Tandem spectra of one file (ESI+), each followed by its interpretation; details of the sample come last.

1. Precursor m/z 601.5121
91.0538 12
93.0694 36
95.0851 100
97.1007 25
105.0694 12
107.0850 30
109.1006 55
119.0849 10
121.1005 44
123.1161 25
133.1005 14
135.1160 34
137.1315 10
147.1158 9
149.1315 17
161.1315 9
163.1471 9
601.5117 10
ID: Likely formula C39H70O5 ([M+H-H2O]+, ion C39H69O4+). RT = 69.6 min.
Peak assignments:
91.0538 C7H7+
93.0694 C7H9+
95.0851 C7H11+
97.1007 C7H13+
105.0694 C8H9+
107.0850 C8H11+
109.1006 C8H13+
119.0849 C9H11+
121.1005 C9H13+
123.1161 C9H15+
133.1005 C10H13+
135.1160 C10H15+
137.1315 C10H17+
147.1158 C11H15+
149.1315 C11H17+
161.1315 C12H17+
163.1471 C12H19+
601.5117 C39H69O4+ precursor

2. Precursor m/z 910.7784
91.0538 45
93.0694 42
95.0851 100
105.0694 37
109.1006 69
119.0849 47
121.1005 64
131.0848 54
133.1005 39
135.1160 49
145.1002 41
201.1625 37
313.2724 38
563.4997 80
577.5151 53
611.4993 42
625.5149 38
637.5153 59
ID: [M+NH4]+ of TG 55:6, C58H100O6 (rule-based lipid annotation). RT = 69.5 min.
Peak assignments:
91.0538 C7H7+
93.0694 C7H9+
95.0851 C7H11+
105.0694 C8H9+
109.1006 C8H13+
119.0849 C9H11+
121.1005 C9H13+
131.0848 C10H11+
133.1005 C10H13+
135.1160 C10H15+
145.1002 C11H13+
201.1625 C15H21+
313.2724 C19H37O3+
563.4997 C36H67O4+
577.5151 C37H69O4+
611.4993 C40H67O4+
625.5149 C41H69O4+
637.5153 C42H69O4+

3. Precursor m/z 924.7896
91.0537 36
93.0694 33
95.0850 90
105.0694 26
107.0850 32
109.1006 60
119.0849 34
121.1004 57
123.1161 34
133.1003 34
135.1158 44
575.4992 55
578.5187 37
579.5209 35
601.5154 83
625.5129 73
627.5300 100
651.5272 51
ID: The ion is C59H106NO6+. Class: Glycerolipids. RT = 69.8 min.
Peak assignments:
91.0537 C7H7+
93.0694 C7H9+
95.0850 C7H11+
105.0694 C8H9+
107.0850 C8H11+
109.1006 C8H13+
119.0849 C9H11+
121.1004 C9H13+
123.1161 C9H15+
133.1003 C10H13+
135.1158 C10H15+
575.4992 C37H67O4+
601.5154 C39H69O4+
625.5129 C41H69O4+
627.5300 C41H71O4+

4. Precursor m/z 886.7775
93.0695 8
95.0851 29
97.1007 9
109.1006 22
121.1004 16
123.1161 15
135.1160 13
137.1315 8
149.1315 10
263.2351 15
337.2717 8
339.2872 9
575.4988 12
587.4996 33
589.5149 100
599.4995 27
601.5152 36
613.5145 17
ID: Level 3: TG 53:4 | C56H100O6 | [M+NH4]+. RT = 69.8 min.
Peak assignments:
93.0695 C7H9+
95.0851 C7H11+
97.1007 C7H13+
109.1006 C8H13+
121.1004 C9H13+
123.1161 C9H15+
135.1160 C10H15+
137.1315 C10H17+
149.1315 C11H17+
263.2351 C18H31O+
337.2717 C21H37O3+
339.2872 C21H39O3+
575.4988 C37H67O4+
587.4996 C38H67O4+
589.5149 C38H69O4+
599.4995 C39H67O4+
601.5152 C39H69O4+
613.5145 C40H69O4+

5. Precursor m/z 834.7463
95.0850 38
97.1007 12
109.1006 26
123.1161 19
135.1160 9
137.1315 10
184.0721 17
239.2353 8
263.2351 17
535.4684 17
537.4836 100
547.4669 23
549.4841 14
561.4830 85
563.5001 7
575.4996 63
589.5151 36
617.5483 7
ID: Lipid: TG 49:2 (C52H96O6, [M+NH4]+). RT = 69.7 min.
Peak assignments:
95.0850 C7H11+
97.1007 C7H13+
109.1006 C8H13+
123.1161 C9H15+
135.1160 C10H15+
137.1315 C10H17+
239.2353 C16H31O+
263.2351 C18H31O+
535.4684 C34H63O4+
537.4836 C34H65O4+
547.4669 C35H63O4+
549.4841 C35H65O4+
561.4830 C36H65O4+
563.5001 C36H67O4+
575.4996 C37H67O4+
589.5151 C38H69O4+
617.5483 C40H73O4+

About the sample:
Organism or sample type: Mus musculus
Material: lung
Method: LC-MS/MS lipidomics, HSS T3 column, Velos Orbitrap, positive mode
Strain: C57BL/6J
Data set: Lipidomics reveals dramatic lipid compositional changes in the maturing postnatal lung
MassIVE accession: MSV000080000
